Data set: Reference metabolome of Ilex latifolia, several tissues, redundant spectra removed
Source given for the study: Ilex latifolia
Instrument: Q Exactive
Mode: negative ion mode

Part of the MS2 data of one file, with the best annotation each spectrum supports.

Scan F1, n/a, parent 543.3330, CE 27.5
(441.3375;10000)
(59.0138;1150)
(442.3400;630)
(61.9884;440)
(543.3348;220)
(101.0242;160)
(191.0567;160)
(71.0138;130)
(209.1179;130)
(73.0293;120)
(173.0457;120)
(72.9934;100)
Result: No annotation.

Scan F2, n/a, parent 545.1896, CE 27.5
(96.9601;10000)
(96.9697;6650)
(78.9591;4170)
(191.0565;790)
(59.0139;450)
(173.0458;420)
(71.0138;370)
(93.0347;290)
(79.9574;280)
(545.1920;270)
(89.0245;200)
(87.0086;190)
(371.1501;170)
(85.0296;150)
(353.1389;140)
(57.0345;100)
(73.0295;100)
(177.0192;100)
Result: Not annotated.

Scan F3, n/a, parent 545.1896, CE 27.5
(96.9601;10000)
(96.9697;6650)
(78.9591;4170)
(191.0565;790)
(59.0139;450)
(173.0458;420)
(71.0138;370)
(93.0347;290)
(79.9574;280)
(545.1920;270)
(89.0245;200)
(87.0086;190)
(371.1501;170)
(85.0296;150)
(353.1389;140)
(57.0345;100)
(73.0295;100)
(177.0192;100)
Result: Unknown.

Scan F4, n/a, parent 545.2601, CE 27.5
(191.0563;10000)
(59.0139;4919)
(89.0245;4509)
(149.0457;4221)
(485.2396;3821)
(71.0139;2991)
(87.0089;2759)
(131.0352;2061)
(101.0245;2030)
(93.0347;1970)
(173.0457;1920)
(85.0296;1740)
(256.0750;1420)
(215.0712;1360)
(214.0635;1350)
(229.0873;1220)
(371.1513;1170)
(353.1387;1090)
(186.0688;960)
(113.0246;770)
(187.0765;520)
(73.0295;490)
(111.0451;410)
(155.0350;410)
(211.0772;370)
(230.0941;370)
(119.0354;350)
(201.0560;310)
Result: Best ion formula, uncertain: C26H41O12-. Confidence 0.63.
Peak assignments: 485.2396 C24H37O10- (C2H4O2 lost); 256.0750 C15H12O4-•; 229.0873 C14H13O3-; 215.0712 C13H11O3-; 214.0635 C13H10O3-•; 191.0563 C7H11O6-; 187.0765 C12H11O2-; 173.0457 C7H9O5-; 155.0350 C7H7O4-; 149.0457 C5H9O5-; 131.0352 C5H7O4-; 113.0246 C5H5O3-; 111.0451 C6H7O2-; 101.0245 C4H5O3-; 93.0347 C6H5O-; 89.0245 C3H5O3-; 87.0089 C3H3O3-; 85.0296 C4H5O2-; 73.0295 C3H5O2-; 71.0139 C3H3O2-; 59.0139 C2H3O2-

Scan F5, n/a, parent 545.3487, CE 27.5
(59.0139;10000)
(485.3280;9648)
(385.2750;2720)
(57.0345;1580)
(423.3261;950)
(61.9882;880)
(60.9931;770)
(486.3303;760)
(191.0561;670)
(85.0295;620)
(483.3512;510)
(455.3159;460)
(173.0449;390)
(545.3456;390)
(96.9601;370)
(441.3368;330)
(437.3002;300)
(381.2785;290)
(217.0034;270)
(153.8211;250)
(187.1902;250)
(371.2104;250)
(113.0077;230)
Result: Ion formula C32H49O7-; adduct and structure open. Confidence 1.00.
Peak assignments: 545.3456 precursor; 485.3280 C30H45O5- (C2H4O2 lost); 385.2750 C25H37O3- (C7H12O4 lost); 191.0561 C7H11O6-; 85.0295 C4H5O2-; 60.9931 CHO3-; 59.0139 C2H3O2-; 57.0345 C3H5O-

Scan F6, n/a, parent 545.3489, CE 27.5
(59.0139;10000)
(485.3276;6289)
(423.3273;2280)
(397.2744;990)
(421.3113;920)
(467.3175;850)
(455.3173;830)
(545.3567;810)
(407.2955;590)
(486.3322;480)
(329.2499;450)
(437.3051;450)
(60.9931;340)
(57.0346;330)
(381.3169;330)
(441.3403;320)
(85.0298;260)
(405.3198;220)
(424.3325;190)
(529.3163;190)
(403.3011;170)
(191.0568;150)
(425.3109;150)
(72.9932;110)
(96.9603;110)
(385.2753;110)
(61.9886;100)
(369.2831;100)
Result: Ion formula C32H49O7-; adduct and structure open. Confidence 1.00.
Peak assignments: 485.3276 C30H45O5- (C2H4O2 lost); 467.3175 C30H43O4- (C2H6O3 lost); 455.3173 C29H43O4- (C3H6O3 lost); 423.3273 C29H43O2- (C3H6O5 lost); 421.3113 C29H41O2- (C3H8O5 lost); 407.2955 C28H39O2- (C4H10O5 lost); 329.2499 C22H33O2-; 59.0139 C2H3O2-

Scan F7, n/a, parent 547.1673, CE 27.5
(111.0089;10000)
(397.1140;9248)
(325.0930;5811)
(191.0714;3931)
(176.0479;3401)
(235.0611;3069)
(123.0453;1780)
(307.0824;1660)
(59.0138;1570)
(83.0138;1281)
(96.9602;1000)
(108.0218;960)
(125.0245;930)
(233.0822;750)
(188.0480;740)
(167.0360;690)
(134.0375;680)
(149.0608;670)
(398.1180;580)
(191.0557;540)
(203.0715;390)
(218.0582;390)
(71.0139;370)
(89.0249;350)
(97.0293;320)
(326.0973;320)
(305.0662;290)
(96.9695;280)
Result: Ion formula C23H31O15-; adduct and structure open. Confidence 0.97.
Peak assignments: 397.1140 C18H21O10- (C5H10O5 lost); 325.0930 C15H17O8-; 307.0824 C15H15O7-; 235.0611 C12H11O5-; 233.0822 C13H13O4-; 191.0714 C11H11O3-; 191.0557 C7H11O6-; 176.0479 C10H8O3-•; 167.0360 C8H7O4-; 149.0608 C9H9O2-; 125.0245 C6H5O3-; 123.0453 C7H7O2-; 111.0089 C5H3O3-; 83.0138 C4H3O2-; 59.0138 C2H3O2-

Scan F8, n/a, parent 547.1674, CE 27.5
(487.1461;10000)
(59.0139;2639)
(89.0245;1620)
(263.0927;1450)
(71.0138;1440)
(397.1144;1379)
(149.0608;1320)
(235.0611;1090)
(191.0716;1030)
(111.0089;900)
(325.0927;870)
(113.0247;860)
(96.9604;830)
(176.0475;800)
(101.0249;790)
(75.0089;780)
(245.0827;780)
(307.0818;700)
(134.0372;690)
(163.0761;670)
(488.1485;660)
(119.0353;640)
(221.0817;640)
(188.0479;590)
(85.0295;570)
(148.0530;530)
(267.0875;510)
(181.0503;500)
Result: Best ion formula, uncertain: C23H31O15-. Confidence 0.81.
Peak assignments: 487.1461 C21H27O13- (C2H4O2 lost); 397.1144 C18H21O10- (C5H10O5 lost); 325.0927 C15H17O8-; 267.0875 C13H15O6-; 263.0927 C14H15O5-; 245.0827 C14H13O4-; 235.0611 C12H11O5-; 221.0817 C12H13O4-; 191.0716 C11H11O3-; 181.0503 C9H9O4-; 163.0761 C10H11O2-; 149.0608 C9H9O2-; 119.0353 C4H7O4-; 113.0247 C5H5O3-; 111.0089 C5H3O3-; 101.0249 C4H5O3-; 89.0245 C3H5O3-; 85.0295 C4H5O2-; 75.0089 C2H3O3-; 71.0138 C3H3O2-; 59.0139 C2H3O2-

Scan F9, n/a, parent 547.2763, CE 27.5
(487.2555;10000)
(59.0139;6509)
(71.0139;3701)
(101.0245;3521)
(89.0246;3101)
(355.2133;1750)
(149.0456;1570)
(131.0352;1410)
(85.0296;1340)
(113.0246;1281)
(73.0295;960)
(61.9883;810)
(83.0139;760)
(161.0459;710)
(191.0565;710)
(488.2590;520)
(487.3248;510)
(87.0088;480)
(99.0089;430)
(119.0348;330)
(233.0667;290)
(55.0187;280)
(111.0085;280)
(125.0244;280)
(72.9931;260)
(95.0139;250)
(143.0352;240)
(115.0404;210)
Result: Level 3: related to the [M+CH3COO]- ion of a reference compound, CC1(C)C2CC=C(COC3OC(COC4OCC(O)(CO)C4O)C(O)C(O)C3O)C1C2, with +C3H6 (+42.0470 Da). So [M+CH3COO]- of C24H40O10. Treat the relationship as a lead only.
Peak assignments: 487.2555 C24H39O10- (C2H4O2 lost); 355.2133 C19H31O6- (C7H12O6 lost); 233.0667 C9H13O7-; 191.0565 C7H11O6-; 161.0459 C6H9O5-; 149.0456 C5H9O5-; 143.0352 C6H7O4-; 131.0352 C5H7O4-; 113.0246 C5H5O3-; 101.0245 C4H5O3-; 99.0089 C4H3O3-; 89.0246 C3H5O3-; 85.0296 C4H5O2-; 73.0295 C3H5O2-; 71.0139 C3H3O2-; 59.0139 C2H3O2-

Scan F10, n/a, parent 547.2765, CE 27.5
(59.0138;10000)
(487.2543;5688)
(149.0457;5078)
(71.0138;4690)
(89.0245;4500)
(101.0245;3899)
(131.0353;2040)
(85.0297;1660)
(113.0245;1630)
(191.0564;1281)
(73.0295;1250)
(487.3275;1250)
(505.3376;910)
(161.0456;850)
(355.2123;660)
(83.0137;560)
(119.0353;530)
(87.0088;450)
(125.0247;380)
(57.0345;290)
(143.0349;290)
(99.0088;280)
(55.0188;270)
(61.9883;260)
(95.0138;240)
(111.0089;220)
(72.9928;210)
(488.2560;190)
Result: Ion formula C26H43O12-; adduct and structure open. Confidence 0.99.
Peak assignments: 191.0564 C7H11O6-; 161.0456 C6H9O5-; 149.0457 C5H9O5-; 131.0353 C5H7O4-; 119.0353 C4H7O4-; 113.0245 C5H5O3-; 101.0245 C4H5O3-; 89.0245 C3H5O3-; 87.0088 C3H3O3-; 85.0297 C4H5O2-; 83.0137 C4H3O2-; 73.0295 C3H5O2-; 71.0138 C3H3O2-; 59.0138 C2H3O2-

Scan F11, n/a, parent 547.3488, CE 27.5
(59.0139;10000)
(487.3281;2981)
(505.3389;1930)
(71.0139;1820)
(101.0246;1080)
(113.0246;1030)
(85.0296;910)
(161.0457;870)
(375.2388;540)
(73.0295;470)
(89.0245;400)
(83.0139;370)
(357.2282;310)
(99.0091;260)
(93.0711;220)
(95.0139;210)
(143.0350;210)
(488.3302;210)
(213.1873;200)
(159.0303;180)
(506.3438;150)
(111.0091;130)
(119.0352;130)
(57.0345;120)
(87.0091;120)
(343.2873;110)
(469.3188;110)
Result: Ion formula C28H51O10-; adduct and structure open. Confidence 0.99.
Peak assignments: 505.3389 C26H49O9- (C2H2O lost); 487.3281 C26H47O8- (C2H4O2 lost); 375.2388 C19H35O7- (C9H16O3 lost); 161.0457 C6H9O5-; 113.0246 C5H5O3-; 101.0246 C4H5O3-; 89.0245 C3H5O3-; 85.0296 C4H5O2-; 73.0295 C3H5O2-; 71.0139 C3H3O2-; 59.0139 C2H3O2-

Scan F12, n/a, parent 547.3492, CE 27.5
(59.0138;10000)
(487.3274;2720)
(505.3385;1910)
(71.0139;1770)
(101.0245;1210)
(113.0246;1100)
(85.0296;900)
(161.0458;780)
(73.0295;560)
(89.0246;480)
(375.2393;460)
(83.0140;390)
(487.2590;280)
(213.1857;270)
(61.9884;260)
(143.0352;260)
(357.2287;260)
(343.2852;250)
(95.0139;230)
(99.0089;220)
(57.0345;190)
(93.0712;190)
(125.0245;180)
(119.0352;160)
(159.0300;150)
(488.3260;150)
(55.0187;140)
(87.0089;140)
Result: Ion formula C28H51O10-; adduct and structure open. Confidence 0.99.
Peak assignments: 505.3385 C26H49O9- (C2H2O lost); 487.3274 C26H47O8- (C2H4O2 lost); 375.2393 C19H35O7- (C9H16O3 lost); 161.0458 C6H9O5-; 113.0246 C5H5O3-; 101.0245 C4H5O3-; 89.0246 C3H5O3-; 85.0296 C4H5O2-; 73.0295 C3H5O2-; 71.0139 C3H3O2-; 59.0138 C2H3O2-

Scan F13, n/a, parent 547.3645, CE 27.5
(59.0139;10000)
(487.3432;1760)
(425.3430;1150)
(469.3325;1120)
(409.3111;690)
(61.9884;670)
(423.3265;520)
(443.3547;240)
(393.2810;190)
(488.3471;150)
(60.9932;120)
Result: Ion formula C32H51O7-; adduct and structure open. Confidence 1.00.
Peak assignments: 487.3432 C30H47O5- (C2H4O2 lost); 469.3325 C30H45O4- (C2H6O3 lost); 425.3430 C29H45O2- (C3H6O5 lost); 423.3265 C29H43O2- (C3H8O5 lost); 409.3111 C28H41O2- (C4H10O5 lost); 59.0139 C2H3O2-

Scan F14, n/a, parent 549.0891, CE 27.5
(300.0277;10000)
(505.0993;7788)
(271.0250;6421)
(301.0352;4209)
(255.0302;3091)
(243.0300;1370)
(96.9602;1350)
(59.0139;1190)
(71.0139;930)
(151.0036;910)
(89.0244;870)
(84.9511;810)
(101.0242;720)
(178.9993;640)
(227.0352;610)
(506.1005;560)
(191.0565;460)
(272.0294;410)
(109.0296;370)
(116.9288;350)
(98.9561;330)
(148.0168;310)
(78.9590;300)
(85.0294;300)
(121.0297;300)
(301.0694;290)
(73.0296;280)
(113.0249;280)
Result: Likely formula C24H22O15 ([M-H]-, ion C24H21O15-). Confidence 0.97.
Peak assignments: 505.0993 C23H21O13- (CO2 lost); 301.0352 C15H9O7-; 300.0277 C15H8O7-•; 243.0300 C13H7O5-; 227.0352 C13H7O4-; 191.0565 C7H11O6-; 101.0242 C4H5O3-; 89.0244 C3H5O3-; 71.0139 C3H3O2-; 59.0139 C2H3O2-
Possible structures for C24H22O15 [M-H]- (probability): Quercetin 3-O-malonylglucoside, O=C(O)CC(=O)OCC1OC(Oc2c(-c3ccc(O)c(O)c3)oc3cc(O)cc(O)c3c2=O)C(O)C(O)C1O: 0.30; O=C(O)CC(=O)OC1C(Oc2c(-c3ccc(O)c(O)c3)oc3cc(O)cc(O)c3c2=O)OC(CO)C(O)C1O: 0.08; O=C(O)CC(=O)OC1C(O)C(CO)OC(Oc2c(-c3ccc(O)c(O)c3)oc3cc(O)cc(O)c3c2=O)C1O: 0.06; none of these: 0.56

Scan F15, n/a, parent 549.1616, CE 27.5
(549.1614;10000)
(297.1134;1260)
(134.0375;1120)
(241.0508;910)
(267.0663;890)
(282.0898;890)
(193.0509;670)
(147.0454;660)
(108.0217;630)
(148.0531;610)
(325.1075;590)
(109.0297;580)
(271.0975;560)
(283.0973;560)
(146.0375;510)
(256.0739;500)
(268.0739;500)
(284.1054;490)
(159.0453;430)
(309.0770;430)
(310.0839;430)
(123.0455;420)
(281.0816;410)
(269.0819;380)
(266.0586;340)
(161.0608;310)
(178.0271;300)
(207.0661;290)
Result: Likely formula C26H30O13 ([M-H]-, ion C26H29O13-). Confidence 0.94.
Peak assignments: 549.1614 precursor; 309.0770 C18H13O5-; 297.1134 C18H17O4-; 284.1054 C17H16O4-•; 283.0973 C17H15O4-; 282.0898 C17H14O4-•; 281.0816 C17H13O4-; 271.0975 C16H15O4-; 269.0819 C16H13O4-; 268.0739 C16H12O4-•; 267.0663 C16H11O4-; 266.0586 C16H10O4-•; 256.0739 C15H12O4-•; 241.0508 C14H9O4-; 207.0661 C11H11O4-; 193.0509 C10H9O4-; 178.0271 C9H6O4-•; 161.0608 C10H9O2-; 159.0453 C10H7O2-; 148.0531 C9H8O2-•; 147.0454 C9H7O2-; 146.0375 C9H6O2-•; 134.0375 C8H6O2-•; 123.0455 C7H7O2-; 109.0297 C6H5O2-; 108.0217 C6H4O2-•
Possible structures for C26H30O13 [M-H]- (probability): COc1cc(C2C(C(=O)O)C(C(=O)O)C2c2ccc(OC3OC(CO)C(O)C(O)C3O)c(OC)c2)ccc1O (in silico): 0.13; none of these: 0.87

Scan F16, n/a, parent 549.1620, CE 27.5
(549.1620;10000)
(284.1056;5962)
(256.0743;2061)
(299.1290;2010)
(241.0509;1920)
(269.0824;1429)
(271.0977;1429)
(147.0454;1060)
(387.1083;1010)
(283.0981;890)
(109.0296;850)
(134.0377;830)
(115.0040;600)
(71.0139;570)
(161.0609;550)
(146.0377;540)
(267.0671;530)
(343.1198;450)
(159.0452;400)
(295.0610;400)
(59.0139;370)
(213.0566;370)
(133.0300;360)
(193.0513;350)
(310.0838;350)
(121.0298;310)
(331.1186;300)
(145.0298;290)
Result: Best ion formula, uncertain: C26H29O13-. Confidence 0.83.
Peak assignments: 549.1620 precursor; 387.1083 C20H19O8- (C6H10O5 lost); 343.1198 C19H19O6-; 331.1186 C18H19O6-; 299.1290 C18H19O4-; 295.0610 C17H11O5-; 284.1056 C17H16O4-•; 283.0981 C17H15O4-; 271.0977 C16H15O4-; 269.0824 C16H13O4-; 267.0671 C16H11O4-; 256.0743 C15H12O4-•; 241.0509 C14H9O4-; 213.0566 C13H9O3-; 193.0513 C10H9O4-; 161.0609 C10H9O2-; 159.0452 C10H7O2-; 147.0454 C9H7O2-; 145.0298 C9H5O2-; 134.0377 C8H6O2-•; 133.0300 C8H5O2-; 121.0298 C7H5O2-; 115.0040 C4H3O4-; 109.0296 C6H5O2-; 71.0139 C3H3O2-; 59.0139 C2H3O2-

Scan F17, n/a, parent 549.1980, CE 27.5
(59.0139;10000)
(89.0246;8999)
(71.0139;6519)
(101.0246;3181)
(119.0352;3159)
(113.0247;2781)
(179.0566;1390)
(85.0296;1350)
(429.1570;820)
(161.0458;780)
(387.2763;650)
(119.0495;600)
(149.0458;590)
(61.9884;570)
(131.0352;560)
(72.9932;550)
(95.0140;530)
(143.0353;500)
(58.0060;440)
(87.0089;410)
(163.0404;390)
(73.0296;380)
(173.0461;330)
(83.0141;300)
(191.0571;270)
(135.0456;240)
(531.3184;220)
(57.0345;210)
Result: Likely formula C27H34O12 ([M-H]-, ion C27H33O12-). Confidence 0.96.
Peak assignments: 429.1570 C23H25O8- (C4H8O4 lost); 179.0566 C6H11O6-; 161.0458 C6H9O5-; 149.0458 C5H9O5-; 143.0353 C6H7O4-; 131.0352 C5H7O4-; 119.0495 C8H7O-; 119.0352 C4H7O4-; 113.0247 C5H5O3-; 101.0246 C4H5O3-; 95.0140 C5H3O2-; 89.0246 C3H5O3-; 87.0089 C3H3O3-; 85.0296 C4H5O2-; 72.9932 C2HO3-; 71.0139 C3H3O2-; 59.0139 C2H3O2-

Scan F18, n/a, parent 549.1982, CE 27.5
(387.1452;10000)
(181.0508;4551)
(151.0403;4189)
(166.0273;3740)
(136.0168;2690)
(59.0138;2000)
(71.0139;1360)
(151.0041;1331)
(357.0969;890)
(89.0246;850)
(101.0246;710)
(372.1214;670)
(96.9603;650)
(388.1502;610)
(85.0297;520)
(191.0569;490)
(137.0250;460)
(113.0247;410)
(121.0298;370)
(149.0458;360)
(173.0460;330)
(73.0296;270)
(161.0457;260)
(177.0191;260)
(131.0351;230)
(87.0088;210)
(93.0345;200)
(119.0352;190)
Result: Likely formula C27H34O12 ([M-H]-, ion C27H33O12-). Confidence 0.99.
Peak assignments: 387.1452 C21H23O7- (C6H10O5 lost); 191.0569 C7H11O6-; 181.0508 C9H9O4-; 166.0273 C8H6O4-•; 151.0403 C8H7O3-; 137.0250 C7H5O3-; 136.0168 C7H4O3-•; 113.0247 C5H5O3-; 101.0246 C4H5O3-; 89.0246 C3H5O3-; 85.0297 C4H5O2-; 71.0139 C3H3O2-; 59.0138 C2H3O2-
Possible structures for C27H34O12 [M-H]- (probability): Eucommin A, COc1cc(C2OCC3C(c4cc(OC)c(OC5OC(CO)C(O)C(O)C5O)c(OC)c4)OCC23)ccc1O: 0.16; Isoeucommin A, COc1cc(C2OCC3C(c4cc(OC)c(O)c(OC)c4)OCC23)ccc1OC1OC(CO)C(O)C(O)C1O: 0.06; none of these: 0.78

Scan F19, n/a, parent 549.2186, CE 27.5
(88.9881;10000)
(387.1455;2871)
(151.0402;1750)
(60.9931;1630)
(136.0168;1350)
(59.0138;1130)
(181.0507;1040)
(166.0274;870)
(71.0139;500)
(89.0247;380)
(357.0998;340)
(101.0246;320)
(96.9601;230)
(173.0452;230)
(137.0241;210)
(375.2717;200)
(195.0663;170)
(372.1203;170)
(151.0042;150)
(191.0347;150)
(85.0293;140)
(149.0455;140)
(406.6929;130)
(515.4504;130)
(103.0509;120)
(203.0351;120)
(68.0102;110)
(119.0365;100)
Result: No confident match or formula.

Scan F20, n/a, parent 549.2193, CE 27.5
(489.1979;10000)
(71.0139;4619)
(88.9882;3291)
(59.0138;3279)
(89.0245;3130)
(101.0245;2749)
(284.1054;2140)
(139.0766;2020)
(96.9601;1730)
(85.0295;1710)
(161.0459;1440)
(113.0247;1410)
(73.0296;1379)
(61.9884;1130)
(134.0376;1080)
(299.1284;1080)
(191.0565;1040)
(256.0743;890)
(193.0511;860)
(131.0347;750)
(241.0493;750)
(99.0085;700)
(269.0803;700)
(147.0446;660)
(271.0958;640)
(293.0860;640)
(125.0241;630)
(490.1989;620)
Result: Ion formula C24H37O14-; adduct and structure open. Confidence 0.99.
Peak assignments: 489.1979 C22H33O12- (C2H4O2 lost); 284.1054 C17H16O4-•; 193.0511 C10H9O4-; 191.0565 C7H11O6-; 161.0459 C6H9O5-; 147.0446 C9H7O2-; 139.0766 C8H11O2-; 134.0376 C8H6O2-•; 131.0347 C5H7O4-; 125.0241 C6H5O3-; 113.0247 C5H5O3-; 101.0245 C4H5O3-; 99.0085 C4H3O3-; 89.0245 C3H5O3-; 88.9882 C2HO4-; 85.0295 C4H5O2-; 73.0296 C3H5O2-; 71.0139 C3H3O2-; 59.0138 C2H3O2-

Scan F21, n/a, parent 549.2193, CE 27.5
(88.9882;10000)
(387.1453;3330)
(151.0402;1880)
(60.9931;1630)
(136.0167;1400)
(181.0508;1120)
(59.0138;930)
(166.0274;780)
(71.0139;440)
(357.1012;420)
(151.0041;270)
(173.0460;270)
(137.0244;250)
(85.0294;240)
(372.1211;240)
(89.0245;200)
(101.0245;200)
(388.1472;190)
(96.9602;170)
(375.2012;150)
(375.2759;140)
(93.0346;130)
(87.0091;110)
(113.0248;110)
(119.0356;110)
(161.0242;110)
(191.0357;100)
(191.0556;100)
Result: Unassigned.

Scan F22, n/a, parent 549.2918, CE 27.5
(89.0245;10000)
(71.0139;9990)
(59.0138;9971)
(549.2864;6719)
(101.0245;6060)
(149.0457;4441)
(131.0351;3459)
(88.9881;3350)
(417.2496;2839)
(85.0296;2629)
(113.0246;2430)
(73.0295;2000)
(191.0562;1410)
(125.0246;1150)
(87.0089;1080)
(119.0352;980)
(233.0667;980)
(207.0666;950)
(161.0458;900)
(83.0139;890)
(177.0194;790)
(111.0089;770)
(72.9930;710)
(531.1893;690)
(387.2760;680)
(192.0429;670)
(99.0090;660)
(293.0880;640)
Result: Unknown.
